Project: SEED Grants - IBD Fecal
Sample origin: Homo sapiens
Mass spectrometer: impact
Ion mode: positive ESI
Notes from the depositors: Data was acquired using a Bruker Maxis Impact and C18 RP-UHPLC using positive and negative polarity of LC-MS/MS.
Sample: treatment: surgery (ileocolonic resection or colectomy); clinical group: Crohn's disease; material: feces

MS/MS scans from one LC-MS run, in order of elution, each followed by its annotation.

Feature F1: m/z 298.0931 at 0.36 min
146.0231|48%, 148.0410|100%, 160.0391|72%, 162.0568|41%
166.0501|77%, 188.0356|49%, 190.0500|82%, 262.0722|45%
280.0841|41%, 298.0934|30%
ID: Ion formula C13H16NO7+; adduct and structure open. Confidence 1.00.
Peak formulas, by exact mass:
148.0410 = C8H6NO2+
160.0391 = C9H6NO2+
162.0568 = C9H8NO2+
166.0501 = C8H8NO3+
188.0356 = C10H6NO3+
190.0500 = C10H8NO3+
262.0722 = C13H12NO5+ (loss of 2 H2O)
280.0841 = C13H14NO6+ (loss of H2O)
298.0934 = C13H16NO7+ (precursor)

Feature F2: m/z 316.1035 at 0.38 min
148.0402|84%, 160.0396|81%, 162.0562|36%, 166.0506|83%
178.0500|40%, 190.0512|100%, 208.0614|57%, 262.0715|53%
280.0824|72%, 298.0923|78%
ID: Likely formula C13H17NO8 ([M+H]+, ion C13H18NO8+). Confidence 1.00.
Candidates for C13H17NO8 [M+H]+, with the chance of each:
O=C(O)c1cccc(O)c1NCC(=O)C(O)C(O)C(O)CO (in silico), p=0.11
O=C(O)c1cccc(O)c1NCC1(O)OC(CO)C(O)C1O (in silico), p=0.04
something else, p=0.85
Peak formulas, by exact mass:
148.0402 = C8H6NO2+
160.0396 = C9H6NO2+
162.0562 = C9H8NO2+
166.0506 = C8H8NO3+
178.0500 = C9H8NO3+
190.0512 = C10H8NO3+
208.0614 = C10H10NO4+
262.0715 = C13H12NO5+ (loss of 3 H2O)
280.0824 = C13H14NO6+ (loss of 2 H2O)
298.0923 = C13H16NO7+ (loss of H2O)

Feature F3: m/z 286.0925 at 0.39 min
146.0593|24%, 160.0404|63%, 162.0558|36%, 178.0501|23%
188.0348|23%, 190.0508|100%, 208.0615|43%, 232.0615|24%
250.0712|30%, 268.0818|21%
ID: Likely formula C12H15NO7 ([M+H]+, ion C12H16NO7+). Confidence 0.99.
Candidates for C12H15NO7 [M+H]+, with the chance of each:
O=C(O)c1cccc(O)c1NCC(=O)C(O)C(O)CO (in silico), p=0.13
O=C(O)c1cccc(O)c1NCC1(O)OCC(O)C1O (in silico), p=0.03
something else, p=0.84
Peak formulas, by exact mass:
160.0404 = C9H6NO2+
162.0558 = C9H8NO2+
178.0501 = C9H8NO3+
188.0348 = C10H6NO3+ (loss of C2H10O4)
190.0508 = C10H8NO3+ (loss of C2H8O4)
208.0615 = C10H10NO4+ (loss of C2H6O3)
232.0615 = C12H10NO4+ (loss of 3 H2O)
250.0712 = C12H12NO5+ (loss of 2 H2O)
268.0818 = C12H14NO6+ (loss of H2O)

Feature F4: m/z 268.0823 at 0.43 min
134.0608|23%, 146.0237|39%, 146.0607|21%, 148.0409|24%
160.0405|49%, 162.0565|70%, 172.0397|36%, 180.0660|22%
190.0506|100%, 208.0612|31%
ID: Likely formula C12H13NO6 ([M+H]+, ion C12H14NO6+). Confidence 0.94.
Candidates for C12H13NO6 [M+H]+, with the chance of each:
O=C(O)c1cccc2c1NC1OCC(O)CC1(O)O2, p=0.11
something else, p=0.89
Peak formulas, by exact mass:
134.0608 = C8H8NO+
146.0607 = C9H8NO+
148.0409 = C8H6NO2+
160.0405 = C9H6NO2+
162.0565 = C9H8NO2+
172.0397 = C10H6NO2+ (loss of C2H8O4)
180.0660 = C9H10NO3+ (loss of C3H4O3)
190.0506 = C10H8NO3+ (loss of C2H6O3)
208.0612 = C10H10NO4+ (loss of C2H4O2)

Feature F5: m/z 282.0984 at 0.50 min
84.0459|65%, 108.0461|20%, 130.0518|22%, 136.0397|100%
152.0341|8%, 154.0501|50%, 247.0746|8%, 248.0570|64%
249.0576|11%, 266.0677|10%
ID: Likely formula C13H15NO6 ([M+H]+, ion C13H16NO6+). Confidence 0.94.
Peak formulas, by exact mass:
84.0459 = C4H6NO+
108.0461 = C6H6NO+
130.0518 = C5H8NO3+
136.0397 = C7H6NO2+
152.0341 = C7H6NO3+
154.0501 = C7H8NO3+
248.0570 = C12H10NO5+ (loss of CH6O)
266.0677 = C12H12NO6+ (loss of CH4)

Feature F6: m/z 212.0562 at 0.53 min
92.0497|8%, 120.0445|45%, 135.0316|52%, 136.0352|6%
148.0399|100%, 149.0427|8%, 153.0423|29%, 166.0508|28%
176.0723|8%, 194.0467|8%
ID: Likely formula C9H9NO5 ([M+H]+, ion C9H10NO5+). Confidence 1.00.
Candidates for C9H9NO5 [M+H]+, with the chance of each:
O=C(O)CNc1c(O)cccc1C(=O)O (in silico), p=0.11
3-(carboxymethylamino)-2-hydroxybenzoic acid, O=C(O)CNc1cccc(C(=O)O)c1O, p=0.06
5-(carboxymethylamino)-2-hydroxybenzoic acid, O=C(O)CNc1ccc(O)c(C(=O)O)c1, p=0.05
something else, p=0.78
Peak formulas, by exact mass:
92.0497 = C6H6N+
120.0445 = C7H6NO+ (loss of C2H4O4)
148.0399 = C8H6NO2+ (loss of CH2O2 + H2O)
166.0508 = C8H8NO3+ (loss of CH2O2)
194.0467 = C9H8NO4+ (loss of H2O)

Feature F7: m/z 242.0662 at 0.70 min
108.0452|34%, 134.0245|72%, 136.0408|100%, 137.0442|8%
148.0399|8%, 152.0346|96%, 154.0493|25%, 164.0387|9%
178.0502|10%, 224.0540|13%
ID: Likely formula C10H11NO6 ([M+H]+, ion C10H12NO6+). Confidence 0.99.
Candidates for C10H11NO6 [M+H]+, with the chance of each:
O=C(O)c1cc(NC(=O)C(O)CO)ccc1O (in silico), p=0.17
something else, p=0.83
Peak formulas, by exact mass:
108.0452 = C6H6NO+
134.0245 = C7H4NO2+
136.0408 = C7H6NO2+
148.0399 = C8H6NO2+ (loss of C2H6O4)
152.0346 = C7H6NO3+ (loss of C3H6O3)
154.0493 = C7H8NO3+ (loss of C3H4O3)
178.0502 = C9H8NO3+ (loss of CH2O2 + H2O)

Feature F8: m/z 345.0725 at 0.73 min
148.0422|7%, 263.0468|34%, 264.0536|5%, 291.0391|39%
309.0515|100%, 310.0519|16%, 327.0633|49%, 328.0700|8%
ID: Likely formula C16H12N2O7 ([M+H]+, ion C16H13N2O7+). Confidence 0.98.
Peak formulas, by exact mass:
264.0536 = C12H10NO6+ (loss of C4H3NO)
309.0515 = C16H9N2O5+ (loss of 2 H2O)
327.0633 = C16H11N2O6+ (loss of H2O)

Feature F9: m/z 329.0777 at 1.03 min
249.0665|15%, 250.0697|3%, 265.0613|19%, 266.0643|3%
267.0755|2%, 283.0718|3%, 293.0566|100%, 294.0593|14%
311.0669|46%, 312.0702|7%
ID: Likely formula C16H12N2O6 ([M+H]+, ion C16H13N2O6+). Confidence 0.98.
Candidates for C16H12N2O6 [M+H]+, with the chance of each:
Actinocin, Cc1c2oc3c(C)ccc(C(=O)O)c3nc-2c(C(=O)O)c(N)c1=O, p=0.11
something else, p=0.89
Peak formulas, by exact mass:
249.0665 = C15H9N2O2+ (loss of CH4O4)
265.0613 = C15H9N2O3+ (loss of CH2O2 + H2O)
293.0566 = C16H9N2O4+ (loss of 2 H2O)
311.0669 = C16H11N2O5+ (loss of H2O)

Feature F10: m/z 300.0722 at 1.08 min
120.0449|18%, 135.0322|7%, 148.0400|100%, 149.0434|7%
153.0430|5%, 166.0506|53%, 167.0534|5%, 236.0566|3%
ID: Likely formula C12H13NO8 ([M+H]+, ion C12H14NO8+). Confidence 0.94.
Peak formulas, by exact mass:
120.0449 = C7H6NO+
148.0400 = C8H6NO2+
166.0506 = C8H8NO3+

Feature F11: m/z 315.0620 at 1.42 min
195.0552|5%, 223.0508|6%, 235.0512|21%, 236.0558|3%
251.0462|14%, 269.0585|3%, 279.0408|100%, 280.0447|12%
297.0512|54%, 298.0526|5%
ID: Likely formula C15H10N2O6 ([M+H]+, ion C15H11N2O6+). Confidence 0.99.
Peak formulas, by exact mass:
195.0552 = C12H7N2O+
223.0508 = C13H7N2O2+ (loss of C2H4O4)
297.0512 = C15H9N2O5+ (loss of H2O)

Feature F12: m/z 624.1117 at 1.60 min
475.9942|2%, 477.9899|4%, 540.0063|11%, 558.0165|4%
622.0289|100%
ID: Unassigned.

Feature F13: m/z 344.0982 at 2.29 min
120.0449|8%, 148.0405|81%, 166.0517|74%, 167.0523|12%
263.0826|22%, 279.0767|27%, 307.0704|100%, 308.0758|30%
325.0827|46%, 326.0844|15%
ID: Likely formula C14H17NO9 ([M+H]+, ion C14H18NO9+). Confidence 0.96.
Peak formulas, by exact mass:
120.0449 = C7H6NO+
148.0405 = C8H6NO2+
166.0517 = C8H8NO3+

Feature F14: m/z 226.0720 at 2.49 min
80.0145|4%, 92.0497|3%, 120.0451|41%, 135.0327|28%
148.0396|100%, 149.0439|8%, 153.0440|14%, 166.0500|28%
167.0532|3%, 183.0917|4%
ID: Likely formula C10H11NO5 ([M+H]+, ion C10H12NO5+). Class: Carboxylic acids and derivatives. Confidence 1.00.
Candidates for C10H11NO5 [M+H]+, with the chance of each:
O=C(O)CCNc1cc(C(=O)O)ccc1O (in silico), p=0.17
something else, p=0.83
Peak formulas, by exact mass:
120.0451 = C7H6NO+
148.0396 = C8H6NO2+ (loss of C2H6O3)
166.0500 = C8H8NO3+ (loss of C2H4O2)

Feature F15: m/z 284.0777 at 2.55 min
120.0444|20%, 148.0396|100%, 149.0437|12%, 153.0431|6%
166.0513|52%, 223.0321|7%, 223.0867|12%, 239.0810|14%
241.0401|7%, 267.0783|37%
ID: Likely formula C12H13NO7 ([M+H]+, ion C12H14NO7+). Confidence 0.96.
Peak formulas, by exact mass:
120.0444 = C7H6NO+
148.0396 = C8H6NO2+
166.0513 = C8H8NO3+

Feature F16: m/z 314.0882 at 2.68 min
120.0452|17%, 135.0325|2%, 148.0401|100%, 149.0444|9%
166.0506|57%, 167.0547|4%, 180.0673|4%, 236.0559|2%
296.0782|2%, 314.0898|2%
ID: Likely formula C13H15NO8 ([M+H]+, ion C13H16NO8+). Confidence 0.99.
Peak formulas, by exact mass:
120.0452 = C7H6NO+
148.0401 = C8H6NO2+
166.0506 = C8H8NO3+
314.0898 = C13H16NO8+ (precursor)

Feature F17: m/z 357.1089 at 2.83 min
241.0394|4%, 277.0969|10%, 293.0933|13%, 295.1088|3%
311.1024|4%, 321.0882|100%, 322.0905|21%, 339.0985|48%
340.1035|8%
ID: Likely formula C18H16N2O6 ([M+H]+, ion C18H17N2O6+). Confidence 0.99.
Candidates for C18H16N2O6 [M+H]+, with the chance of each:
minocromil, CCCc1c2nc(C(=O)O)cc(NC)c2cc2c(=O)cc(C(=O)O)oc12, p=0.06
CC1(C)C=Cc2cc(-c3c(C(=O)O)c(N)[nH]c(=O)c3C(=O)O)ccc2O1, p=0.03
CCCCc1cc2c(=O)cc(C(=O)O)[nH]c2c2c(=O)cc(C(=O)O)[nH]c12, p=0.03
something else, p=0.88
Peak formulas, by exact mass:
277.0969 = C17H13N2O2+ (loss of CH4O4)
293.0933 = C17H13N2O3+ (loss of CH2O2 + H2O)
311.1024 = C17H15N2O4+ (loss of CH2O2)
321.0882 = C18H13N2O4+ (loss of 2 H2O)
339.0985 = C18H15N2O5+ (loss of H2O)

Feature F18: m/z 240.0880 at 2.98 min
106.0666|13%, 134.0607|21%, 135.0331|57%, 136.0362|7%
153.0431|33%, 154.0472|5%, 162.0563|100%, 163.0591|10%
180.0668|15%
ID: Likely formula C11H13NO5 ([M+H]+, ion C11H14NO5+). Confidence 1.00.
Peak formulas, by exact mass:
106.0666 = C7H8N+
134.0607 = C8H8NO+
162.0563 = C9H8NO2+ (loss of C2H6O3)
180.0668 = C9H10NO3+ (loss of C2H4O2)

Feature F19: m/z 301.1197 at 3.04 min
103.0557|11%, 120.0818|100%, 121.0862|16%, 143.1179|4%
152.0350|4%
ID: Likely formula C16H16N2O4 ([M+H]+, ion C16H17N2O4+). Confidence 0.97.
Candidates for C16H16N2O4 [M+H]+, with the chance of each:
NC(Cc1ccccc1)C(=O)Nc1ccc(O)c(C(=O)O)c1 (in silico), p=0.23
something else, p=0.77
Peak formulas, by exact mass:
103.0557 = C8H7+
120.0818 = C8H10N+

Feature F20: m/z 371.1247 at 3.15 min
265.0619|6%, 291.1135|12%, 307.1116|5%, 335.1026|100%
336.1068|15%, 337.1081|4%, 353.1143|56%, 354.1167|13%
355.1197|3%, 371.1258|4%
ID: Ion formula C19H19N2O6+; adduct and structure open. Confidence 0.95.
Peak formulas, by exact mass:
265.0619 = C15H9N2O3+
291.1135 = C18H15N2O2+ (loss of CH4O4)
307.1116 = C18H15N2O3+ (loss of CH2O2 + H2O)
335.1026 = C19H15N2O4+ (loss of 2 H2O)
353.1143 = C19H17N2O5+ (loss of H2O)
371.1258 = C19H19N2O6+ (precursor)

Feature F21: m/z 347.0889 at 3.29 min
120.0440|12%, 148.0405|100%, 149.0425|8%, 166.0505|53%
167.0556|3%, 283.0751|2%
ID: Likely formula C16H14N2O7 ([M+H]+, ion C16H15N2O7+). Confidence 0.98.
Peak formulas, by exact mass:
120.0440 = C7H6NO+
148.0405 = C8H6NO2+
166.0505 = C8H8NO3+

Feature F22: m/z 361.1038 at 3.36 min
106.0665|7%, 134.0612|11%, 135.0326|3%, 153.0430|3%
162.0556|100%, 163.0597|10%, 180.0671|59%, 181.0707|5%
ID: Likely formula C17H16N2O7 ([M+H]+, ion C17H17N2O7+). Confidence 0.91.
Peak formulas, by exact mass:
106.0665 = C7H8N+
134.0612 = C8H8NO+
162.0556 = C9H8NO2+
180.0671 = C9H10NO3+

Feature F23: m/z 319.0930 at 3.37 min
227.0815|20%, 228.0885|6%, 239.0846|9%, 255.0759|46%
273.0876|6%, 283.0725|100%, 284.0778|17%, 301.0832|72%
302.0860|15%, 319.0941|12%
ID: Likely formula C15H14N2O6 ([M+H]+, ion C15H15N2O6+). Confidence 0.98.
Peak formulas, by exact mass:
227.0815 = C13H11N2O2+ (loss of C2H4O4)
239.0846 = C14H11N2O2+ (loss of CH4O4)
273.0876 = C14H13N2O4+ (loss of CH2O2)
283.0725 = C15H11N2O4+ (loss of 2 H2O)
301.0832 = C15H13N2O5+ (loss of H2O)
319.0941 = C15H15N2O6+ (precursor)

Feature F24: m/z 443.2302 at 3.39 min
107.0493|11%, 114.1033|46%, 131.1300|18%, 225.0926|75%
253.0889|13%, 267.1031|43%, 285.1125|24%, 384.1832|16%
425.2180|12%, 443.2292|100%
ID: Likely formula C23H30N4O5 ([M+H]+, ion C23H31N4O5+). Confidence 0.91.
Peak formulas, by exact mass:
107.0493 = C7H7O+
114.1033 = C5H12N3+
131.1300 = C5H15N4+
225.0926 = C15H13O2+
253.0889 = C16H13O3+
267.1031 = C17H15O3+
285.1125 = C17H17O4+
384.1832 = C22H26NO5+ (loss of CH5N3)
425.2180 = C23H29N4O4+ (loss of H2O)
443.2292 = C23H31N4O5+ (precursor)

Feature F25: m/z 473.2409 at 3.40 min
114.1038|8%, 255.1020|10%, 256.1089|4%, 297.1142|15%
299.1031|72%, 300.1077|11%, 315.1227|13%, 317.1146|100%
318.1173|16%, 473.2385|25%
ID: No confident match or formula.

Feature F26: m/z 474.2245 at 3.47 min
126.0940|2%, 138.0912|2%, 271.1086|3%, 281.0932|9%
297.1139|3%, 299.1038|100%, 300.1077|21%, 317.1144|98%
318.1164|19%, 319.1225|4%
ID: Ion formula C24H32N3O7+; adduct and structure open. Confidence 0.96.
Peak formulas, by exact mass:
281.0932 = C16H13N2O3+
299.1038 = C16H15N2O4+
317.1144 = C16H17N2O5+

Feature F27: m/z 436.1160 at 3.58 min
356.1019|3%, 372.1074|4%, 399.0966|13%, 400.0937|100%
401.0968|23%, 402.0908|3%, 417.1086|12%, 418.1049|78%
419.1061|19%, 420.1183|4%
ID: Unknown.

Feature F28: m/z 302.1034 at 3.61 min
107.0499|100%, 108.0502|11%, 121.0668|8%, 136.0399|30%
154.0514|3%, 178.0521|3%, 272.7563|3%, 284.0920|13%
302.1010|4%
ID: Likely formula C16H15NO5 ([M+H]+, ion C16H16NO5+). Confidence 0.95.
Peak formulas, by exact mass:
107.0499 = C7H7O+
121.0668 = C8H9O+
136.0399 = C7H6NO2+
284.0920 = C16H14NO4+ (loss of H2O)
302.1010 = C16H16NO5+ (precursor)

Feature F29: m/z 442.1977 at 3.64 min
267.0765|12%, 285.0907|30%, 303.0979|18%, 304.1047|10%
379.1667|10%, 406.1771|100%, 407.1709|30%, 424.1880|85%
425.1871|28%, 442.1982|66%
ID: Likely formula C23H27N3O6 ([M+H]+, ion C23H28N3O6+). Confidence 0.87.
Peak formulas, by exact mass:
267.0765 = C15H11N2O3+
303.0979 = C15H15N2O5+
379.1667 = C22H23N2O4+ (loss of CH5NO2)
406.1771 = C23H24N3O4+ (loss of 2 H2O)
424.1880 = C23H26N3O5+ (loss of H2O)
442.1982 = C23H28N3O6+ (precursor)

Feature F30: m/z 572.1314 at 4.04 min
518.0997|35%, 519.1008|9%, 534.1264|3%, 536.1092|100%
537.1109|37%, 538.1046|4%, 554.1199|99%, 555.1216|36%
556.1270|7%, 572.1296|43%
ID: Unknown.

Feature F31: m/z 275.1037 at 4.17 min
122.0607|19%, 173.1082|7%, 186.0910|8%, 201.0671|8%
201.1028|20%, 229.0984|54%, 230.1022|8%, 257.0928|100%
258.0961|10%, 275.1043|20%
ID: Likely formula C14H14N2O4 ([M+H]+, ion C14H15N2O4+). Class: Pyridines and derivatives. Confidence 0.95.
Peak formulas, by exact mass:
122.0607 = C7H8NO+
173.1082 = C11H13N2+
186.0910 = C12H12NO+ (loss of C2H3NO3)
201.0671 = C11H9N2O2+ (loss of C3H6O2)
201.1028 = C12H13N2O+ (loss of C2H2O3)
229.0984 = C13H13N2O2+ (loss of CH2O2)
257.0928 = C14H13N2O3+ (loss of H2O)
275.1043 = C14H15N2O4+ (precursor)

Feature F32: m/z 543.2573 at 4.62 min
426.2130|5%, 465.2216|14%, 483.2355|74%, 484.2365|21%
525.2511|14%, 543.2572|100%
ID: Unassigned.

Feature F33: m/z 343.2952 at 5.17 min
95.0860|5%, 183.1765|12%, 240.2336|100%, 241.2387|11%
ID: Ion formula C19H39N2O3+; adduct and structure open. Confidence 1.00.
Peak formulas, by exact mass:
95.0860 = C7H11+
183.1765 = C12H23O+
240.2336 = C15H30NO+

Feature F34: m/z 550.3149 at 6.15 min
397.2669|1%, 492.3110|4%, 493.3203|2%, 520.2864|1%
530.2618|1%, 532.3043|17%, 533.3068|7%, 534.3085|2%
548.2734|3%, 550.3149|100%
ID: Likely formula C31H45NO6 ([M+Na]+, ion C31H45NNaO6+). Confidence 0.97.
Candidates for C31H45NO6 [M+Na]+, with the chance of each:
CC(CCC(=O)Nc1ccc(O)c(C(=O)O)c1)C1CCC2C3C(O)CC4CC(O)CCC4(C)C3CCC12C, p=0.11
CC(CCC(=O)Nc1ccc(O)c(C(=O)O)c1)C1CCC2C3CCC4CC(O)CCC4(C)C3CC(O)C12C (in silico), p=0.11
CC(CCC(=O)c1ccc(O)c(C(=O)O)c1N)C1CCC2C3C(O)CC4CC(O)CCC4(C)C3CCC12C, p=0.03
something else, p=0.75
Peak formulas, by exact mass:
532.3043 = C31H43NNaO5+ (loss of H2O)
550.3149 = C31H45NNaO6+ (precursor)

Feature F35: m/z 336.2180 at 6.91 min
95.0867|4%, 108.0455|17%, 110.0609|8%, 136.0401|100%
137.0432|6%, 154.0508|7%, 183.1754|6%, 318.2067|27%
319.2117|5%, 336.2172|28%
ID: Ion formula C19H30NO4+; adduct and structure open. Confidence 1.00.
Peak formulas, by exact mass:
95.0867 = C7H11+
108.0455 = C6H6NO+
110.0609 = C6H8NO+
136.0401 = C7H6NO2+
154.0508 = C7H8NO3+
183.1754 = C12H23O+
318.2067 = C19H28NO3+ (loss of H2O)
336.2172 = C19H30NO4+ (precursor)

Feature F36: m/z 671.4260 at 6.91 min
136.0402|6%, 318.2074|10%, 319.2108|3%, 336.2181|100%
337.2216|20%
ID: Ion formula C38H59N2O8+; adduct and structure open. Confidence 1.00.
Peak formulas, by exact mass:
136.0402 = C7H6NO2+
318.2074 = C19H28NO3+
336.2181 = C19H30NO4+

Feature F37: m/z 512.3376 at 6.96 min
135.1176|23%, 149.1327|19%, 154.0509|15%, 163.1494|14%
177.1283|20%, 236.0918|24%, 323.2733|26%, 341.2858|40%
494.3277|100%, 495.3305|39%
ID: Likely formula C31H45NO5 ([M+H]+, ion C31H46NO5+). Class: Steroids and steroid derivatives. Confidence 0.98.
Candidates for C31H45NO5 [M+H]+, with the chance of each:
CC(CCC(=O)Nc1ccc(O)c(C(=O)O)c1)C1CCC2C3CCC4CC(O)CCC4(C)C3CCC12C (in silico), p=0.20
CC(CCC(=O)Nc1ccc(O)c(C(=O)O)c1)C1CCC2C3C(O)CC4CCCCC4(C)C3CCC12C, p=0.05
something else, p=0.75
Peak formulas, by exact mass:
135.1176 = C10H15+
149.1327 = C11H17+
154.0509 = C7H8NO3+
163.1494 = C12H19+
177.1283 = C12H17O+
236.0918 = C12H14NO4+
323.2733 = C24H35+
341.2858 = C24H37O+
494.3277 = C31H44NO4+ (loss of H2O)

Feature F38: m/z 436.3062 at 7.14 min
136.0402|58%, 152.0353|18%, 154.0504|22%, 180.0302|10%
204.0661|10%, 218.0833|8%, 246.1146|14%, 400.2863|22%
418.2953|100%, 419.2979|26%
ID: Ion formula C25H42NO5+; adduct and structure open. Confidence 1.00.
Peak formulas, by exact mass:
136.0402 = C7H6NO2+
152.0353 = C7H6NO3+
154.0504 = C7H8NO3+
180.0302 = C8H6NO4+
204.0661 = C11H10NO3+
218.0833 = C12H12NO3+
400.2863 = C25H38NO3+ (loss of 2 H2O)
418.2953 = C25H40NO4+ (loss of H2O)

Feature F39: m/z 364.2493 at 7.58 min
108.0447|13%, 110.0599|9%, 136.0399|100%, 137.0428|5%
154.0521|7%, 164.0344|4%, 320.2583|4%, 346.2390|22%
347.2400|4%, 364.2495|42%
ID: Ion formula C21H34NO4+; adduct and structure open. Confidence 1.00.
Peak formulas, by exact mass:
108.0447 = C6H6NO+
110.0599 = C6H8NO+
136.0399 = C7H6NO2+
154.0521 = C7H8NO3+
346.2390 = C21H32NO3+ (loss of H2O)
364.2495 = C21H34NO4+ (precursor)
